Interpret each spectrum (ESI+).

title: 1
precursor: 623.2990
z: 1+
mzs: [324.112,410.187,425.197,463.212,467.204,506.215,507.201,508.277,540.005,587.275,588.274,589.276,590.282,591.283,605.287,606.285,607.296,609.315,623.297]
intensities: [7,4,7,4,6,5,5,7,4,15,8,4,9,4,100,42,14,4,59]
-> Peaks explained: 606.285 C35H39F3N3OS+, 605.287 C35H40F3N4S+. Best formula C35H41F3N4OS as [M+H]+; not identified further. tR 3.8 min.

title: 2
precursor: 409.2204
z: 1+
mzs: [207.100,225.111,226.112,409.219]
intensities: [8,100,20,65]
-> Ion C20H34NaO7+, likely [M+Na]+ of C20H34O7; structure open. Likely class: Carboxylic acids and derivatives. tR 8.9 min.
Possible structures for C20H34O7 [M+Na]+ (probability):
  CC(O)CC1CCC(C(C)C(=O)OC(C)CC2CCC(C(C)C(=O)O)O2)O1: 0.21
  not listed: 0.79

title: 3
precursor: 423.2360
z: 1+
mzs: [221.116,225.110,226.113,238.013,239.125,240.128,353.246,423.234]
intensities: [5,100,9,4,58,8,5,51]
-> Fragments: 239.125 C11H20NaO4+, 225.110 C10H18NaO4+. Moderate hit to Bonactin, CCC(O)CC1CCC(C(C)C(=O)OC(C)CC2CCC(C(C)C(=O)O)O2)O1; C21H36O7 as [M+Na]+. The formula is firmer than the structure. Class: Carboxylic acids and derivatives. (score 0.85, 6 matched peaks). tR 9.5 min.

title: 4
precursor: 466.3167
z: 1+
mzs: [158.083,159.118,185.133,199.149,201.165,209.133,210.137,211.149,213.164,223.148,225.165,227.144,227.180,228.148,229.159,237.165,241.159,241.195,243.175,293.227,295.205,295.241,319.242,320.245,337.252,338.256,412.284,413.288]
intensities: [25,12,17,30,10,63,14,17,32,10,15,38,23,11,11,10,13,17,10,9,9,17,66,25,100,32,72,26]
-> Main product ions: 412.284 C26H38NO3+, 337.252 C24H33O+, 319.242 C24H31+, 227.144 C16H19O+, 213.164 C16H21+, 209.133 C16H17+. Formula C26H43NO6, ion [M+H]+. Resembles glycocholic acid (CC(CCC(=O)NCC(=O)O)C1CCC2C3C(O)CC4CC(O)CCC4(C)C3CC(O)C12C) but not peak for peak; possibly an isomer. Compound class: Lipids and lipid-like molecules > Steroids and steroid derivatives. tR 9.8 min.

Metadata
Organism or sample type: Streptomyces
MS platform: Bruker maXis ESI Quadrupole TOF
Run details: medium: YPM agar; extract: methanol, solid phase extraction; material: agar culture extract
Tags: Streptomyces, Insect-associated
Accession: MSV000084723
